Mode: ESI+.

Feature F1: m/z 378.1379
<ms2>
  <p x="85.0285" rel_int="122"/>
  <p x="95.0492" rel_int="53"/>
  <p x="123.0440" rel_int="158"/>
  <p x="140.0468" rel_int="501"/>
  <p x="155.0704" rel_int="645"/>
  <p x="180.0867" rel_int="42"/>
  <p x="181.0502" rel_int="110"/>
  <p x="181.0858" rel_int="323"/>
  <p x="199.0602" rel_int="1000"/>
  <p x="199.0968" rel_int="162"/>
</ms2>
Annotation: [M+NH4]+ of C15H20O10: Glucosyringic acid, COc1cc(C(=O)O)cc(OC)c1OC1OC(CO)C(O)C(O)C1O, or an isomer much like it. Eluted at 1.1 min.
Peak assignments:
m/z 85.0285 C4H5O2+
m/z 95.0492 C6H7O+
m/z 123.0440 C7H7O2+
m/z 140.0468 C7H8O3+•
m/z 155.0704 C8H11O3+
m/z 180.0867 C6H14NO5+
m/z 181.0502 C9H9O4+
m/z 181.0858 C10H13O3+
m/z 199.0602 C9H11O5+
m/z 199.0968 C10H15O4+
Ranked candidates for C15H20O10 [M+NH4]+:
Glucosyringic acid, COc1cc(C(=O)O)cc(OC)c1OC1OC(CO)C(O)C(O)C1O (35%)
Benzoic acid + 1O, 2MeO, O-Hex, COc1cc(C(=O)OC2OC(CO)C(O)C(O)C2O)cc(OC)c1O (18%)
not listed (47%)

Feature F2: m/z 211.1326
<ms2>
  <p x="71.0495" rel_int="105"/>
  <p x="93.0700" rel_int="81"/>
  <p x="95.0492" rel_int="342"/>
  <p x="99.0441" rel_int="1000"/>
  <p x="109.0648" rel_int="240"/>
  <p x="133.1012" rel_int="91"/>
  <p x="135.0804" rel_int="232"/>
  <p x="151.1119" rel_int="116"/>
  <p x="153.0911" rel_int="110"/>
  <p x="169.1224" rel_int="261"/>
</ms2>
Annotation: The ion is C12H19O3+. Eluted at 1.8 min.
Peak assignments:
m/z 71.0495 C4H7O+
m/z 93.0700 C7H9+
m/z 95.0492 C6H7O+
m/z 99.0441 C5H7O2+
m/z 109.0648 C7H9O+
m/z 135.0804 C9H11O+ (loss of C3H8O2)
m/z 151.1119 C10H15O+ (loss of C2H4O2)
m/z 153.0911 C9H13O2+ (loss of C3H6O)
m/z 169.1224 C10H17O2+ (loss of C2H2O)

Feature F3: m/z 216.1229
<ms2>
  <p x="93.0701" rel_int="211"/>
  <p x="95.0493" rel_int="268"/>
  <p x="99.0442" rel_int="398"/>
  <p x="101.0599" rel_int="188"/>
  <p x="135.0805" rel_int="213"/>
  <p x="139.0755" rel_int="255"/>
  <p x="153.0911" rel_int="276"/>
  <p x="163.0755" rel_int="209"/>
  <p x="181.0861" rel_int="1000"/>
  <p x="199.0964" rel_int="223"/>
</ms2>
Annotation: Ion C10H18NO4+, likely [M+NH4]+ of C10H14O4; structure open. Eluted at 1.1 min.
Peak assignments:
m/z 93.0701 C7H9+
m/z 95.0493 C6H7O+
m/z 99.0442 C5H7O2+
m/z 101.0599 C5H9O2+
m/z 135.0805 C9H11O+ (loss of CH7NO3)
m/z 139.0755 C8H11O2+ (loss of C2H7NO2)
m/z 153.0911 C9H13O2+ (loss of CH5NO2)
m/z 163.0755 C10H11O2+ (loss of 2 H2O + NH3)
m/z 181.0861 C10H13O3+ (loss of H2O + NH3)
m/z 199.0964 C10H15O4+ (loss of NH3)
Ranked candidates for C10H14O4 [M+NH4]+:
1-(2-methyl-5-oxooxolan-2-yl)pentane-1,4-dione, CC(=O)CCC(=O)C1(C)CCC(=O)O1 (23%)
CC1C2OC3(C)CC(=O)C1CC3(O)O2 (3%)
not listed (74%)

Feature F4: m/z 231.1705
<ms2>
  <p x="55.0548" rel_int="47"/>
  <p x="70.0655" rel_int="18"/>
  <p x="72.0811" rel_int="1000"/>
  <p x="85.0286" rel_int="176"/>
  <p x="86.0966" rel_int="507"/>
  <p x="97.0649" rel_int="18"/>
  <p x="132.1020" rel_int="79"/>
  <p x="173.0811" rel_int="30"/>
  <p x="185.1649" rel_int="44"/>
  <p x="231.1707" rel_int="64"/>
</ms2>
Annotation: Neutral formula C11H22N2O3 ([M+H]+); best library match ValylIsoleucine, SMILES CCC(C)C(NC(=O)C(N)C(C)C)C(=O)O. No standard was run, so an isomer is possible. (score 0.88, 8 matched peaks). Eluted at 0.9 min.
Peak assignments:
m/z 55.0548 C4H7+
m/z 70.0655 C4H8N+
m/z 72.0811 C4H10N+
m/z 86.0966 C5H12N+
m/z 132.1020 C6H14NO2+ (loss of C5H9NO)
m/z 185.1649 C10H21N2O+ (loss of CH2O2)
m/z 231.1707 C11H23N2O3+ precursor

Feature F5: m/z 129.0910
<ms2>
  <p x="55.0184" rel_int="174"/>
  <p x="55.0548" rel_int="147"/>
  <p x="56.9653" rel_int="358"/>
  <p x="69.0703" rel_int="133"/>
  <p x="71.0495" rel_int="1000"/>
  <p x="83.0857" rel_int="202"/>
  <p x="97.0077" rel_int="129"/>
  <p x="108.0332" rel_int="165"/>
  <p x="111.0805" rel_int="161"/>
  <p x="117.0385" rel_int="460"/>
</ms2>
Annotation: Ion C7H13O2+, likely [M+H]+ of C7H12O2; structure open. Eluted at 1.2 min.
Peak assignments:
m/z 55.0184 C3H3O+ (loss of C4H10O)
m/z 55.0548 C4H7+ (loss of C3H6O2)
m/z 69.0703 C5H9+ (loss of C2H4O2)
m/z 71.0495 C4H7O+ (loss of C3H6O)
m/z 83.0857 C6H11+ (loss of CH2O2)
m/z 111.0805 C7H11O+ (loss of H2O)

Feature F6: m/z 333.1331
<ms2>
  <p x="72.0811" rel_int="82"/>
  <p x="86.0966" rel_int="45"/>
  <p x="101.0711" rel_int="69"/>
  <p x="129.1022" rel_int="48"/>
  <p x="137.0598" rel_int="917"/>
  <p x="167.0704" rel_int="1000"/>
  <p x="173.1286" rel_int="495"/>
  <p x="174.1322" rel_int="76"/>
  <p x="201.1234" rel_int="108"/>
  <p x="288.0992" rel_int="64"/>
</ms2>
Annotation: The ion is C18H21O6+. Eluted at 1.8 min.
Peak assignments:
m/z 137.0598 C8H9O2+
m/z 167.0704 C9H11O3+

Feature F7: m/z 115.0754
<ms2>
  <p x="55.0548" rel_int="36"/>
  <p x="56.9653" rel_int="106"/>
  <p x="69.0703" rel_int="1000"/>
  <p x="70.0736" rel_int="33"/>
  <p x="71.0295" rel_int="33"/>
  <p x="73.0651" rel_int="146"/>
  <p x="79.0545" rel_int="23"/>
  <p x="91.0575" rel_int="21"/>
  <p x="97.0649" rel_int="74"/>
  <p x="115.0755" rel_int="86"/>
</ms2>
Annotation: Ion C6H11O2+, likely [M+H]+ of C6H10O2; structure open. Eluted at 1.2 min.
Peak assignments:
m/z 69.0703 C5H9+ (loss of CH2O2)
m/z 73.0651 C4H9O+ (loss of C2H2O)
m/z 97.0649 C6H9O+ (loss of H2O)
m/z 115.0755 C6H11O2+ precursor
Ranked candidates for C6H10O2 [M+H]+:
Caprolactone, O=C1CCCCCO1 (27%)
5-Hexanolide, CC1CCCC(=O)O1 (5%)
Gamma-Caprolactone, CCC1CCC(=O)O1 (4%)
not listed (64%)

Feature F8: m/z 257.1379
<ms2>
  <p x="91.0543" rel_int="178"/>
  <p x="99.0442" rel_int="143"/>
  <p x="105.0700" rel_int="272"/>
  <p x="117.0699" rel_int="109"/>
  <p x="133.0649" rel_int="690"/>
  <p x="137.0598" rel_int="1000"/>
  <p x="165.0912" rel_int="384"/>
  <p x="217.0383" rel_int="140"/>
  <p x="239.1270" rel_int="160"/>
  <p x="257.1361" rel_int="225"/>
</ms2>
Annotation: Ion C13H21O5+, likely [M+H]+ of C13H20O5; structure open. Eluted at 1.8 min.
Peak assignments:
m/z 91.0543 C7H7+
m/z 99.0442 C5H7O2+
m/z 105.0700 C8H9+
m/z 117.0699 C9H9+
m/z 133.0649 C9H9O+
m/z 137.0598 C8H9O2+
m/z 165.0912 C10H13O2+ (loss of C3H8O3)
m/z 239.1270 C13H19O4+ (loss of H2O)
m/z 257.1361 C13H21O5+ precursor
Ranked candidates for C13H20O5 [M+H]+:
2-[4-(3-Hydroxypropyl)-2-methoxyphenoxy]-1,3-propanediol, COc1cc(CCCO)ccc1OC(CO)CO (17%)
not listed (83%)

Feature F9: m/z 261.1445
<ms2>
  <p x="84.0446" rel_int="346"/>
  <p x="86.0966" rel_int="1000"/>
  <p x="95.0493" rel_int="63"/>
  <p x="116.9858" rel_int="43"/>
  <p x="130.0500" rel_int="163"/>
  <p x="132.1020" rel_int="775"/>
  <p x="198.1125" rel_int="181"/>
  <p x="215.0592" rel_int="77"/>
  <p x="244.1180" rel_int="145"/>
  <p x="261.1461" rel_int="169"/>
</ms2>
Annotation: [M+H]+, C11H20N2O5, C(C)(C)CC(N=C(O)CCC(N)C(=O)O)C(=O)O, gamma-Glutamylleucine [level 2] Regioisomers cannot be ruled out by MS2. Eluted at 1.3 min.
Peak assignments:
m/z 84.0446 C4H6NO+
m/z 86.0966 C5H12N+
m/z 130.0500 C5H8NO3+
m/z 132.1020 C6H14NO2+
m/z 198.1125 C10H16NO3+ (loss of CH5NO2)
m/z 244.1180 C11H18NO5+ (loss of NH3)
m/z 261.1461 C11H21N2O5+ precursor

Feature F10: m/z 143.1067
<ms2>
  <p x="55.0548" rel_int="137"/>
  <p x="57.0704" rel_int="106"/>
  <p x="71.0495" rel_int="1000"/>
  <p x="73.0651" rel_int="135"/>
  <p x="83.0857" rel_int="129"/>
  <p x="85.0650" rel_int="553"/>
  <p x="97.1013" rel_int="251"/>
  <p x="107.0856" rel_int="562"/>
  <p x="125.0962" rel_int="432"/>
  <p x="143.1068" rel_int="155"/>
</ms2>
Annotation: The ion is C8H15O2+. Eluted at 0.9 min.
Peak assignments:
m/z 55.0548 C4H7+ (loss of C4H8O2)
m/z 57.0704 C4H9+ (loss of C4H6O2)
m/z 71.0495 C4H7O+ (loss of C4H8O)
m/z 73.0651 C4H9O+ (loss of C4H6O)
m/z 83.0857 C6H11+ (loss of C2H4O2)
m/z 85.0650 C5H9O+ (loss of C3H6O)
m/z 97.1013 C7H13+ (loss of CH2O2)
m/z 107.0856 C8H11+ (loss of 2 H2O)
m/z 143.1068 C8H15O2+ precursor

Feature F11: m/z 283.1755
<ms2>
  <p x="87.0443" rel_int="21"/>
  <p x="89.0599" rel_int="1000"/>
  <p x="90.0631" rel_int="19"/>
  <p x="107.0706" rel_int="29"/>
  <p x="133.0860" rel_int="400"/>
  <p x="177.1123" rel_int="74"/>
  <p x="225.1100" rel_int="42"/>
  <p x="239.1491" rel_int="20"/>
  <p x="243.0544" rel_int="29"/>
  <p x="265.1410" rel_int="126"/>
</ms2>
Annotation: Hexaethylene glycol, C12H26O7, [M+H]+, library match (level 2). SMILES C(COCCOCCO)OCCOCCOCCO. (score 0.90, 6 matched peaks). Eluted at 1.5 min.
Peak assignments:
m/z 87.0443 C4H7O2+
m/z 89.0599 C4H9O2+
m/z 177.1123 C8H17O4+
m/z 239.1491 C10H23O6+ (loss of C2H4O)

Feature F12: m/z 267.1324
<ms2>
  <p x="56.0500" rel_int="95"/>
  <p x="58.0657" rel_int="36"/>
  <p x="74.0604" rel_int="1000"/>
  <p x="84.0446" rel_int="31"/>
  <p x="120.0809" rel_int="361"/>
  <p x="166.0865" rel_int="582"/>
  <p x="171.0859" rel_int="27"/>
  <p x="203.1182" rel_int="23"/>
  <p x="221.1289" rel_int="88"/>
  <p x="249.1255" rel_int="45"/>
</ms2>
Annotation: Level 2: H-Thr-Phe-OH | C13H18N2O4 | [M+H]+ | CC(O)C(N)C(=O)NC(Cc1ccccc1)C(=O)O A positional isomer or stereoisomer could give the same spectrum. Eluted at 1.0 min.
Peak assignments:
m/z 56.0500 C3H6N+
m/z 58.0657 C3H8N+
m/z 74.0604 C3H8NO+
m/z 84.0446 C4H6NO+
m/z 120.0809 C8H10N+ phenylalanine immonium
m/z 166.0865 C9H12NO2+
m/z 203.1182 C12H15N2O+ (loss of CH2O2 + H2O)
m/z 221.1289 C12H17N2O2+ (loss of CH2O2)

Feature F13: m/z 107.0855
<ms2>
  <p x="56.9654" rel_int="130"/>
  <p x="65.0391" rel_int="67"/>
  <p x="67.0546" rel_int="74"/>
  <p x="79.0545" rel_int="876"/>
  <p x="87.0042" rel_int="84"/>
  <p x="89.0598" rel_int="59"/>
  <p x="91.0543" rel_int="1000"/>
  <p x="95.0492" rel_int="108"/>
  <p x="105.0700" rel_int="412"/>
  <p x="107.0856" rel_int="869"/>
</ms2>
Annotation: The ion is C8H11+. Eluted at 0.8 min.
Peak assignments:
m/z 65.0391 C5H5+ (loss of C3H6)
m/z 67.0546 C5H7+ (loss of C3H4)
m/z 79.0545 C6H7+ (loss of C2H4)
m/z 91.0543 C7H7+ (loss of CH4)
m/z 107.0856 C8H11+ precursor
Ranked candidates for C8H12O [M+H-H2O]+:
2,5-dimethylcyclohexa-2,4-dien-1-ol, CC1=CC=C(C)C(O)C1 (7%)
1,5-dimethylcyclohexa-2,4-dien-1-ol, CC1=CC=CC(C)(O)C1 (6%)
1,4-dimethylcyclohexa-2,4-dien-1-ol, CC1=CCC(C)(O)C=C1 (5%)
not listed (82%)

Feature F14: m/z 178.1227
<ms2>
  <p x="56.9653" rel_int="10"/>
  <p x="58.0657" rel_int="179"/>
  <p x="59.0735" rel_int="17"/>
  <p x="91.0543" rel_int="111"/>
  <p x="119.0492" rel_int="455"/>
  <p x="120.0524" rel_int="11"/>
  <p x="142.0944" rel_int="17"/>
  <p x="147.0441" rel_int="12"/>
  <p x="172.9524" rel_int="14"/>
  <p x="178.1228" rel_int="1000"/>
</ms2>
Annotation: The ion is C11H16NO+. Eluted at 1.4 min.
Peak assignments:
m/z 58.0657 C3H8N+
m/z 91.0543 C7H7+ (loss of C4H9NO)
m/z 119.0492 C8H7O+ (loss of C3H9N)
m/z 178.1228 C11H16NO+ precursor
Ranked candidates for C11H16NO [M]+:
(3-formylphenyl)methyl-trimethylazanium, C[N+](C)(C)Cc1cccc(C=O)c1 (30%)
(2-formylphenyl)methyl-trimethylazanium, C[N+](C)(C)Cc1ccccc1C=O (27%)
trimethyl(phenacyl)azanium, C[N+](C)(C)CC(=O)c1ccccc1 (16%)
(4-formylphenyl)methyl-trimethylazanium, C[N+](C)(C)Cc1ccc(C=O)cc1 (4%)
not listed (23%)

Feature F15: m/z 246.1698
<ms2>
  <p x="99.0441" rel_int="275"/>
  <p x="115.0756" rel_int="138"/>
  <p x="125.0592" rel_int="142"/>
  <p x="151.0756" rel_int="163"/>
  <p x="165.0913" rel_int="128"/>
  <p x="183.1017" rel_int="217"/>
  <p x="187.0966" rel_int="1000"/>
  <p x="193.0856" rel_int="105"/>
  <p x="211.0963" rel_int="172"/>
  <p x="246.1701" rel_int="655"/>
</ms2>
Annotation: The ion is C12H24NO4+. Eluted at 1.2 min.
Peak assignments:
m/z 99.0441 C5H7O2+
m/z 115.0756 C6H11O2+
m/z 125.0592 C7H9O2+
m/z 151.0756 C9H11O2+ (loss of C3H13NO2)
m/z 165.0913 C10H13O2+ (loss of C2H11NO2)
m/z 183.1017 C10H15O3+ (loss of C2H9NO)
m/z 187.0966 C9H15O4+ (loss of C3H9N)
m/z 246.1701 C12H24NO4+ precursor

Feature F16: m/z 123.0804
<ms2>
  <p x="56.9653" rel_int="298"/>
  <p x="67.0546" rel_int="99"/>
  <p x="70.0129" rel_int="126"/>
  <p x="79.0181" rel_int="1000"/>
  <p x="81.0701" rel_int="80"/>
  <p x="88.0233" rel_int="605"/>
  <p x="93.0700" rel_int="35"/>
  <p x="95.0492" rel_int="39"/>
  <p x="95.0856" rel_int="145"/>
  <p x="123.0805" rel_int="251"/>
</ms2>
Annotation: Ion C8H11O+, likely [M+H]+ of C8H10O; structure open. Eluted at 1.3 min.
Peak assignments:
m/z 67.0546 C5H7+ (loss of C3H4O)
m/z 79.0181 C5H3O+ (loss of C3H8)
m/z 81.0701 C6H9+ (loss of C2H2O)
m/z 95.0856 C7H11+ (loss of CO)

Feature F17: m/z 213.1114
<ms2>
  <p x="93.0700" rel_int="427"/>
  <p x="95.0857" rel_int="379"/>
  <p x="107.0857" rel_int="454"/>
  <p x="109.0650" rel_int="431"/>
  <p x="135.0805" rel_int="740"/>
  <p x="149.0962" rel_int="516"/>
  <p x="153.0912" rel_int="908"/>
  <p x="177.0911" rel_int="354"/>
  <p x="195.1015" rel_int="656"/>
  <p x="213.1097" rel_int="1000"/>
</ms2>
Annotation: Unassigned. Eluted at 1.5 min.

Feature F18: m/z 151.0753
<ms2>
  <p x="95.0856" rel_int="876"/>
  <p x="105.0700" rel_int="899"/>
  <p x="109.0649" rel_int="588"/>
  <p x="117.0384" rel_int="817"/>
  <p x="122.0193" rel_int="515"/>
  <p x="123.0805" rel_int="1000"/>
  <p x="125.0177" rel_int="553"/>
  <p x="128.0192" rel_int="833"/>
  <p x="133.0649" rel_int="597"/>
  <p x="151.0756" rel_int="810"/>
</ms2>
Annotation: The ion is C9H11O2+. Eluted at 1.1 min.
Peak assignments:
m/z 95.0856 C7H11+ (loss of C2O2)
m/z 105.0700 C8H9+ (loss of CH2O2)
m/z 109.0649 C7H9O+ (loss of C2H2O)
m/z 133.0649 C9H9O+ (loss of H2O)
m/z 151.0756 C9H11O2+ precursor

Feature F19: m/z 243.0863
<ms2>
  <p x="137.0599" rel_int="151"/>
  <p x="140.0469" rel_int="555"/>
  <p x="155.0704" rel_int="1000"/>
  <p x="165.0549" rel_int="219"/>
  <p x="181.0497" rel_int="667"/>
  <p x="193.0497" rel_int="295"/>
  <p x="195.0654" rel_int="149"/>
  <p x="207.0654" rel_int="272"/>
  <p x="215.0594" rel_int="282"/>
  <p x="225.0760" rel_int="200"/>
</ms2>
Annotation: Ion C11H15O6+, likely [M+H]+ of C11H14O6; structure open. Eluted at 1.0 min.
Peak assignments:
m/z 137.0599 C8H9O2+
m/z 140.0469 C7H8O3+•
m/z 155.0704 C8H11O3+ (loss of C3H4O3)
m/z 165.0549 C9H9O3+ (loss of C2H6O3)
m/z 181.0497 C9H9O4+ (loss of C2H6O2)
m/z 193.0497 C10H9O4+ (loss of CH6O2)
m/z 195.0654 C10H11O4+ (loss of CH4O2)
m/z 207.0654 C11H11O4+ (loss of 2 H2O)
m/z 225.0760 C11H13O5+ (loss of H2O)
Ranked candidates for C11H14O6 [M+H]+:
2,3-dihydroxy-1-(4-hydroxy-3,5-dimethoxyphenyl)propan-1-one, COc1cc(C(=O)C(O)CO)cc(OC)c1O (48%)
methyl 2-hydroxy-2-(4-hydroxy-3,5-dimethoxyphenyl)acetate, COC(=O)C(O)c1cc(OC)c(O)c(OC)c1 (4%)
not listed (48%)

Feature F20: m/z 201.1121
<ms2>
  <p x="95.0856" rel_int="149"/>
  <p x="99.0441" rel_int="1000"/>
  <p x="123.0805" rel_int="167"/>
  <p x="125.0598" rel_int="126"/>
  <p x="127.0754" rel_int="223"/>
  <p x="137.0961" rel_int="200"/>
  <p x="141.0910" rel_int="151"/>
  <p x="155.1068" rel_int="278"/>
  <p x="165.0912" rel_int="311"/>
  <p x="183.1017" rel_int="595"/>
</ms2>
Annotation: Ion C10H17O4+, likely [M+H]+ of C10H16O4; structure open. Eluted at 1.5 min.
Peak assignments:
m/z 95.0856 C7H11+
m/z 99.0441 C5H7O2+
m/z 125.0598 C7H9O2+ (loss of C3H8O2)
m/z 127.0754 C7H11O2+ (loss of C3H6O2)
m/z 137.0961 C9H13O+ (loss of CH2O2 + H2O)
m/z 141.0910 C8H13O2+ (loss of C2H4O2)
m/z 155.1068 C9H15O2+ (loss of CH2O2)
m/z 165.0912 C10H13O2+ (loss of 2 H2O)
m/z 183.1017 C10H15O3+ (loss of H2O)
Ranked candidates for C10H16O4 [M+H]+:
6,9-dioxo-decanoic acid, CC(=O)CCC(=O)CCCCC(=O)O (31%)
not listed (69%)

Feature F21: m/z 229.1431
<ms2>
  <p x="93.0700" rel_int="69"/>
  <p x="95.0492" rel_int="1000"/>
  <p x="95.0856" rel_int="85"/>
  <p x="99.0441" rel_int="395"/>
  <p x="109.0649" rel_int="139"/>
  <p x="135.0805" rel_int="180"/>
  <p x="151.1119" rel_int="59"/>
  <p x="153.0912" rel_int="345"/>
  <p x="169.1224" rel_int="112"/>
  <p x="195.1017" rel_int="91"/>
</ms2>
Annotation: Ion C12H21O4+, likely [M+H]+ of C12H20O4; structure open. Eluted at 1.7 min.
Peak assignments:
m/z 93.0700 C7H9+
m/z 95.0492 C6H7O+
m/z 95.0856 C7H11+
m/z 99.0441 C5H7O2+
m/z 109.0649 C7H9O+
m/z 135.0805 C9H11O+ (loss of C3H10O3)
m/z 151.1119 C10H15O+ (loss of C2H6O3)
m/z 153.0912 C9H13O2+ (loss of C3H8O2)
m/z 169.1224 C10H17O2+ (loss of C2H4O2)
m/z 195.1017 C11H15O3+ (loss of CH6O)

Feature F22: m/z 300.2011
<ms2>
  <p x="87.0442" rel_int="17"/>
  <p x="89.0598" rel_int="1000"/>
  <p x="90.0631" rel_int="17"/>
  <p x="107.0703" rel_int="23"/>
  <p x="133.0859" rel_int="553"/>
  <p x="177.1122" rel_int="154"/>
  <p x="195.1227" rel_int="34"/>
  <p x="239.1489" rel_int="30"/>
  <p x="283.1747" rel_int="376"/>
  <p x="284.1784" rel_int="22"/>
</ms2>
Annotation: C12H26O7, seen as [M+NH4]+; assigned to Hexaethylene glycol, OCCOCCOCCOCCOCCOCCO. Eluted at 1.6 min.
Peak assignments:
m/z 89.0598 C4H9O2+
m/z 283.1747 C12H27O7+ (loss of NH3)
Ranked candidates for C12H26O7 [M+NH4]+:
Hexaethylene glycol, OCCOCCOCCOCCOCCOCCO (95%)
not listed (5%)

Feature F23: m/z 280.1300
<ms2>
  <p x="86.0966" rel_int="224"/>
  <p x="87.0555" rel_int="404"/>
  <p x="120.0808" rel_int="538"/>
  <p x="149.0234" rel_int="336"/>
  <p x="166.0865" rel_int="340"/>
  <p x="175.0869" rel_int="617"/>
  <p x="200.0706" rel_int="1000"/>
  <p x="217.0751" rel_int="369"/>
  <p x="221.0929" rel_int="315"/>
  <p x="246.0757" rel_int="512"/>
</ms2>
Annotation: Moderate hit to asparaginyl-phenylalanine, C(N)(CC(N)=O)C(=O)NC(Cc1ccccc1)C(=O)O; C13H17N3O4 as [M+H]+. The formula is firmer than the structure. Eluted at 1.0 min.
Peak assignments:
m/z 86.0966 C5H12N+
m/z 87.0555 C3H7N2O+
m/z 120.0808 C8H10N+
m/z 149.0234 C8H5O3+
m/z 166.0865 C9H12NO2+
m/z 175.0869 C10H11N2O+
m/z 200.0706 C12H10NO2+ (loss of CH8N2O2)
m/z 221.0929 C11H13N2O3+ (loss of C2H5NO)

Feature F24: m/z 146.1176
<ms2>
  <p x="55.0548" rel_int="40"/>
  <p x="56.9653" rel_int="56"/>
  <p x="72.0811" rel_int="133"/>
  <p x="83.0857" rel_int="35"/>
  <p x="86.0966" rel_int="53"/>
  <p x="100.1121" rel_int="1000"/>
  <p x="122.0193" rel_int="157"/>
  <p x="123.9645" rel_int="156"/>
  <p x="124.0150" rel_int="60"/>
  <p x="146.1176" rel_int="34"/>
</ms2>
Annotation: The ion is C7H16NO2+. Likely class: Carboxylic acids and derivatives. Eluted at 0.9 min.
Peak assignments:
m/z 72.0811 C4H10N+ (loss of C3H6O2)
m/z 86.0966 C5H12N+ (loss of C2H4O2)
m/z 100.1121 C6H14N+ (loss of CH2O2)
m/z 146.1176 C7H16NO2+ precursor

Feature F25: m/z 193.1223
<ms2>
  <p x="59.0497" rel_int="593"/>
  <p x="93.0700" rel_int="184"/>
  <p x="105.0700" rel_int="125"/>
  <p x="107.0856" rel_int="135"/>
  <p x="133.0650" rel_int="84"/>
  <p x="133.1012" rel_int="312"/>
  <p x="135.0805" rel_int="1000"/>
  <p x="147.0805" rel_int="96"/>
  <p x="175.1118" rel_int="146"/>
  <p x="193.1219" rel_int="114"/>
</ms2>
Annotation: The ion is C12H17O2+. Eluted at 1.8 min.
Peak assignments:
m/z 59.0497 C3H7O+
m/z 93.0700 C7H9+
m/z 105.0700 C8H9+ (loss of C4H8O2)
m/z 107.0856 C8H11+ (loss of C4H6O2)
m/z 133.0650 C9H9O+ (loss of C3H8O)
m/z 135.0805 C9H11O+ (loss of C3H6O)
m/z 147.0805 C10H11O+ (loss of C2H6O)
m/z 175.1118 C12H15O+ (loss of H2O)
m/z 193.1219 C12H17O2+ precursor

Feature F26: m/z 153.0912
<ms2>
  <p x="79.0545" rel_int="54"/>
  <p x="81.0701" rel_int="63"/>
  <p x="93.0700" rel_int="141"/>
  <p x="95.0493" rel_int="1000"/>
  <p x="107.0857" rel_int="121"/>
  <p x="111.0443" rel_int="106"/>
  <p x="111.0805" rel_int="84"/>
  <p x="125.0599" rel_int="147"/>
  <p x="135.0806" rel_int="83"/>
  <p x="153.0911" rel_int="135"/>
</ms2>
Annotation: The ion is C9H13O2+. Possibly an in-source product of F21. Eluted at 1.7 min.
Peak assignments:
m/z 79.0545 C6H7+ (loss of C3H6O2)
m/z 81.0701 C6H9+ (loss of C3H4O2)
m/z 93.0700 C7H9+ (loss of C2H4O2)
m/z 95.0493 C6H7O+ (loss of C3H6O)
m/z 107.0857 C8H11+ (loss of CH2O2)
m/z 111.0443 C6H7O2+ (loss of C3H6)
m/z 111.0805 C7H11O+ (loss of C2H2O)
m/z 125.0599 C7H9O2+ (loss of C2H4)
m/z 135.0806 C9H11O+ (loss of H2O)
m/z 153.0911 C9H13O2+ precursor

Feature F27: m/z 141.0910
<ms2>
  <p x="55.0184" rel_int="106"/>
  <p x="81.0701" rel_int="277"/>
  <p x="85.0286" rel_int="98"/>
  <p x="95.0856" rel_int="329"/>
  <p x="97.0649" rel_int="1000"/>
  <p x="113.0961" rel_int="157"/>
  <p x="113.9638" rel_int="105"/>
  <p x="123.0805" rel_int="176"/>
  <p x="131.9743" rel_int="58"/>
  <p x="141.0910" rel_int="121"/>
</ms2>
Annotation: The ion is C8H13O2+. Eluted at 1.3 min.
Peak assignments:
m/z 55.0184 C3H3O+ (loss of C5H10O)
m/z 81.0701 C6H9+ (loss of C2H4O2)
m/z 85.0286 C4H5O2+ (loss of C4H8)
m/z 95.0856 C7H11+ (loss of CH2O2)
m/z 97.0649 C6H9O+ (loss of C2H4O)
m/z 113.0961 C7H13O+ (loss of CO)
m/z 141.0910 C8H13O2+ precursor

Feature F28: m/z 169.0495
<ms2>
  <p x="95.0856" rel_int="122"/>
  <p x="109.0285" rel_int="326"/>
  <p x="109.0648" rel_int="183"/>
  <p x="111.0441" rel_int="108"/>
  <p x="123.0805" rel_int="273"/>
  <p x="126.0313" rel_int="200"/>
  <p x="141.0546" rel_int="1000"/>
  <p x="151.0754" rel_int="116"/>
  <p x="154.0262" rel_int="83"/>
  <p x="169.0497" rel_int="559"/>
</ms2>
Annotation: Ion C8H9O4+, likely [M+H]+ of C8H8O4; structure open. Eluted at 1.4 min.
Peak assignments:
m/z 109.0285 C6H5O2+ (loss of C2H4O2)
m/z 111.0441 C6H7O2+ (loss of C2H2O2)
m/z 126.0313 C6H6O3+•
m/z 141.0546 C7H9O3+ (loss of CO)
m/z 169.0497 C8H9O4+ precursor
Ranked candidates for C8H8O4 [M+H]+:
2,6-Dimethoxyquinone, COC1=CC(=O)C=C(OC)C1=O (18%)
2,5-Dimethoxy-1,4-benzoquinone, COC1=CC(=O)C(OC)=CC1=O (14%)
4,5-dimethoxycyclohexa-3,5-diene-1,2-dione, COC1=CC(=O)C(=O)C=C1OC (5%)
3,5-dimethoxycyclohexa-3,5-diene-1,2-dione, COC1=CC(=O)C(=O)C(OC)=C1 (4%)
not listed (59%)

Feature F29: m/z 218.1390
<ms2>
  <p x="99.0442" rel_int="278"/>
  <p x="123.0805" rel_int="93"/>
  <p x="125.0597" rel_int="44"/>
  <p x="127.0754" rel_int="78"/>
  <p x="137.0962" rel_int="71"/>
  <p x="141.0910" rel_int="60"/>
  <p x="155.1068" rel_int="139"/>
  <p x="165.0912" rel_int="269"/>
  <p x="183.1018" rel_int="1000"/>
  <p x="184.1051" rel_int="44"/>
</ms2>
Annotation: Ion C10H20NO4+, likely [M+NH4]+ of C10H16O4; structure open. Eluted at 1.6 min.
Peak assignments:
m/z 99.0442 C5H7O2+
m/z 125.0597 C7H9O2+ (loss of C3H11NO2)
m/z 127.0754 C7H11O2+ (loss of C3H9NO2)
m/z 137.0962 C9H13O+ (loss of CH7NO3)
m/z 141.0910 C8H13O2+ (loss of C2H7NO2)
m/z 155.1068 C9H15O2+ (loss of CH5NO2)
m/z 165.0912 C10H13O2+ (loss of 2 H2O + NH3)
m/z 183.1018 C10H15O3+ (loss of H2O + NH3)
Ranked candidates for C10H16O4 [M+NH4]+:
6,9-dioxo-decanoic acid, CC(=O)CCC(=O)CCCCC(=O)O (18%)
not listed (82%)

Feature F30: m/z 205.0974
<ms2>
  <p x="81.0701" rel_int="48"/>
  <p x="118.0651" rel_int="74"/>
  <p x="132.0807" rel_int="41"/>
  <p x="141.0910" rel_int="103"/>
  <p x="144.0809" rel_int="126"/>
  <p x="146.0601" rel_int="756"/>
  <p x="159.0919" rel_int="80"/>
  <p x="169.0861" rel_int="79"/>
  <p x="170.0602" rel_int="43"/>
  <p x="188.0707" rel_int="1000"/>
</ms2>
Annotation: Putatively Tryptophan (C11H12N2O2, [M+H]+): NC(Cc1c[nH]c2ccccc12)C(=O)O Alternative with the same formula: O=C(O)CNCc1c[nH]c2ccccc12. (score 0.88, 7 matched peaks). Eluted at 0.9 min.
Peak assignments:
m/z 118.0651 C8H8N+ (loss of C3H5NO2)
m/z 132.0807 C9H10N+ (loss of C2H3NO2)
m/z 144.0809 C10H10N+ (loss of CH3NO2)
m/z 146.0601 C9H8NO+ (loss of C2H5NO)
m/z 159.0919 C10H11N2+ (loss of CH2O2)
m/z 170.0602 C11H8NO+ (loss of H2O + NH3)
m/z 188.0707 C11H10NO2+ (loss of NH3)

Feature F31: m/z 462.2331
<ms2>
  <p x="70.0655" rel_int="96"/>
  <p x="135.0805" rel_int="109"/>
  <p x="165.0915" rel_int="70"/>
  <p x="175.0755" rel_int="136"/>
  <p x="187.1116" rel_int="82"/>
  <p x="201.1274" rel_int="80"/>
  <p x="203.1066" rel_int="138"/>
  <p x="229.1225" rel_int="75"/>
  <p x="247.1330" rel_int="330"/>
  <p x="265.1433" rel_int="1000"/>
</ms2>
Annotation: Ion C21H36NO10+, likely [M+NH4]+ of C21H32O10; structure open. Eluted at 1.6 min.
Peak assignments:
m/z 135.0805 C9H11O+
m/z 165.0915 C10H13O2+
m/z 175.0755 C11H11O2+
m/z 187.1116 C13H15O+
m/z 201.1274 C14H17O+
m/z 203.1066 C13H15O2+
m/z 229.1225 C15H17O2+
m/z 247.1330 C15H19O3+
m/z 265.1433 C15H21O4+
Ranked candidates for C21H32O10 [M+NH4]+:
dihydrophaseic acid 4-O-glucoside, CC(C=CC1(O)C2(C)COC1(C)CC(OC1OC(CO)C(O)C(O)C1O)C2)=CC(=O)O (27%)
CC1C2(OC3OC(CO)C(O)C(O)C3O)CC34CC(=O)OC3(CC(O)C4C)C1(C)CO2 (5%)
not listed (68%)

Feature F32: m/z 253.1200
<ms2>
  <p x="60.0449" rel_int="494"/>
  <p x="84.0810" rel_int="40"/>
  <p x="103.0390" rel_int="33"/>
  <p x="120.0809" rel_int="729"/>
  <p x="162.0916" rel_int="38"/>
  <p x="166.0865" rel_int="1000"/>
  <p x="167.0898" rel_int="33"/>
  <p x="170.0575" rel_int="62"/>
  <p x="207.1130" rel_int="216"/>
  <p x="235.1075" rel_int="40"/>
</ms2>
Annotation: [M+H]+ of C12H16N2O4. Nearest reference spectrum Ser-phe, NC(CO)C(=O)NC(Cc1ccccc1)C(=O)O; the fit is partial, so an isomer is as likely. Eluted at 0.9 min.
Peak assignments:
m/z 60.0449 C2H6NO+
m/z 84.0810 C5H10N+
m/z 120.0809 C8H10N+
m/z 162.0916 C10H12NO+ (loss of C2H5NO3)
m/z 166.0865 C9H12NO2+ (loss of C3H5NO2)
m/z 207.1130 C11H15N2O2+ (loss of CH2O2)
m/z 235.1075 C12H15N2O3+ (loss of H2O)

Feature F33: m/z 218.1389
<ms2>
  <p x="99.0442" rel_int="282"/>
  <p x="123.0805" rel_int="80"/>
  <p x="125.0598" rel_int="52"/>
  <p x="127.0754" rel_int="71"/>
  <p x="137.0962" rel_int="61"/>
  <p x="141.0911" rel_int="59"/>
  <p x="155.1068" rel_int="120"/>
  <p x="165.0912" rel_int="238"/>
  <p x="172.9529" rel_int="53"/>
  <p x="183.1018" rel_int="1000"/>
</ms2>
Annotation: Ion C10H20NO4+, likely [M+NH4]+ of C10H16O4; structure open. Eluted at 1.3 min.
Peak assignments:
m/z 99.0442 C5H7O2+
m/z 125.0598 C7H9O2+ (loss of C3H11NO2)
m/z 127.0754 C7H11O2+ (loss of C3H9NO2)
m/z 137.0962 C9H13O+ (loss of CH7NO3)
m/z 141.0911 C8H13O2+ (loss of C2H7NO2)
m/z 155.1068 C9H15O2+ (loss of CH5NO2)
m/z 165.0912 C10H13O2+ (loss of 2 H2O + NH3)
m/z 183.1018 C10H15O3+ (loss of H2O + NH3)
Ranked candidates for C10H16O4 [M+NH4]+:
6,9-dioxo-decanoic acid, CC(=O)CCC(=O)CCCCC(=O)O (18%)
not listed (82%)

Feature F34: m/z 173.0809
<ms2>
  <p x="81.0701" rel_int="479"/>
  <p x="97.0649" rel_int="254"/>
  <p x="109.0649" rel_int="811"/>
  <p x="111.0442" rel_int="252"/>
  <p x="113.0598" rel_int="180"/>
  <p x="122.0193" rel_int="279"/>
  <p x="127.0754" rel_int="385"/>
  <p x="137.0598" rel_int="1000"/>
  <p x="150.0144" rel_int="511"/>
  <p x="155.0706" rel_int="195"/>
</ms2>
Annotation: The ion is C8H13O4+. Eluted at 1.1 min.
Peak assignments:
m/z 81.0701 C6H9+ (loss of C2H4O4)
m/z 97.0649 C6H9O+ (loss of C2H4O3)
m/z 109.0649 C7H9O+ (loss of CH2O2 + H2O)
m/z 111.0442 C6H7O2+ (loss of C2H6O2)
m/z 113.0598 C6H9O2+ (loss of C2H4O2)
m/z 127.0754 C7H11O2+ (loss of CH2O2)
m/z 137.0598 C8H9O2+ (loss of 2 H2O)
m/z 155.0706 C8H11O3+ (loss of H2O)

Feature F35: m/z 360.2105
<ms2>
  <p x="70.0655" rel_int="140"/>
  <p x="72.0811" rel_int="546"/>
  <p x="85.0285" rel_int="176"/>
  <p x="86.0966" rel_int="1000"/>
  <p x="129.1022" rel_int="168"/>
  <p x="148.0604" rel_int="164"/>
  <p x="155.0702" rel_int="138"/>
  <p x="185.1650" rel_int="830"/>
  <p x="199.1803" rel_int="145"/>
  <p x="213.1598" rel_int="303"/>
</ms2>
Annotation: Ion C16H30N3O6+, likely [M+H]+ of C16H29N3O6; structure open. Eluted at 0.9 min.
Peak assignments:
m/z 70.0655 C4H8N+
m/z 72.0811 C4H10N+
m/z 85.0285 C4H5O2+
m/z 86.0966 C5H12N+
m/z 129.1022 C6H13N2O+
m/z 148.0604 C5H10NO4+
m/z 155.0702 C8H11O3+
m/z 185.1650 C10H21N2O+
m/z 199.1803 C11H23N2O+
m/z 213.1598 C11H21N2O2+

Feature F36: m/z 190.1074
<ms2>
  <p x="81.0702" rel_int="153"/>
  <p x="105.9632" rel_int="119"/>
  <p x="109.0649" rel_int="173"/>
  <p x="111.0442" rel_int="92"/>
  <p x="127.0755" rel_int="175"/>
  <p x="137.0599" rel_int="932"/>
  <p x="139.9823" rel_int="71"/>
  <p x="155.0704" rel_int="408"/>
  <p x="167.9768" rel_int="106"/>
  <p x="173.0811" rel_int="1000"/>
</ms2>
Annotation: Ion C8H16NO4+, likely [M+NH4]+ of C8H12O4; structure open. Eluted at 1.5 min.
Peak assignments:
m/z 81.0702 C6H9+
m/z 109.0649 C7H9O+ (loss of CH7NO3)
m/z 111.0442 C6H7O2+ (loss of C2H9NO2)
m/z 127.0755 C7H11O2+ (loss of CH5NO2)
m/z 137.0599 C8H9O2+ (loss of 2 H2O + NH3)
m/z 155.0704 C8H11O3+ (loss of H2O + NH3)
m/z 173.0811 C8H13O4+ (loss of NH3)

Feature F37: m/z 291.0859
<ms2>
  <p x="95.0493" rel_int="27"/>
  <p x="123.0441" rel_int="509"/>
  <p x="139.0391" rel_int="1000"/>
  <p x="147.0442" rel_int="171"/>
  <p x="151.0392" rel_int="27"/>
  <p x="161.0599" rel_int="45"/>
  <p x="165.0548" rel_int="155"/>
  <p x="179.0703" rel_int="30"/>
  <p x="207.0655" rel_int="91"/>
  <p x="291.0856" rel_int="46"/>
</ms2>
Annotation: [M+H]+ of epicatechin (C15H14O6); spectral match. OC1Cc2c(O)cc(O)cc2OC1c1ccc(O)c(O)c1 Ambiguous: 3`,4,4`,5,7-Pentahydroxyflavan (Oc1cc(O)c2c(c1)OC(c1ccc(O)c(O)c1)CC2O) fits too. Eluted at 1.6 min.
Peak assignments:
m/z 95.0493 C6H7O+
m/z 123.0441 C7H7O2+
m/z 139.0391 C7H7O3+
m/z 147.0442 C9H7O2+
m/z 151.0392 C8H7O3+
m/z 161.0599 C10H9O2+
m/z 165.0548 C9H9O3+
m/z 179.0703 C10H11O3+
m/z 207.0655 C11H11O4+ (loss of C4H4O2)
m/z 291.0856 C15H15O6+ precursor

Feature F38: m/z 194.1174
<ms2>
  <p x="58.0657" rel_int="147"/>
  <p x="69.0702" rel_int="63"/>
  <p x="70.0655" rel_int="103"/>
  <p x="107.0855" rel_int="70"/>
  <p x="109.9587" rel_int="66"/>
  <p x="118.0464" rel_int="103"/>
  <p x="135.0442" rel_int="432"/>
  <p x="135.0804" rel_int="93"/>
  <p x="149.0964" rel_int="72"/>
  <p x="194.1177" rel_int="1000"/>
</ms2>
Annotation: The ion is C11H16NO2+. Eluted at 0.9 min.
Peak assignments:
m/z 69.0702 C5H9+
m/z 107.0855 C8H11+ (loss of C3H5NO2)
m/z 135.0442 C8H7O2+ (loss of C3H9N)
m/z 135.0804 C9H11O+ (loss of C2H5NO)
m/z 149.0964 C10H13O+ (loss of CH3NO)
m/z 194.1177 C11H16NO2+ precursor

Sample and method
Sample origin: Homo sapiens
Mass spectrometer: Q Exactive
Study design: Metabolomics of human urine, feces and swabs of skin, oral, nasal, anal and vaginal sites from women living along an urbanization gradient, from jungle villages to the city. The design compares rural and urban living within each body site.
Run details: method: C18 positive ESI, Q Exactive; material: oral cavity; extract: ethanol-water (9:1); clinical group: healthy
Project: Amerindians UrbanizationGradient
Tags: feces, urine, skin, urban
Repository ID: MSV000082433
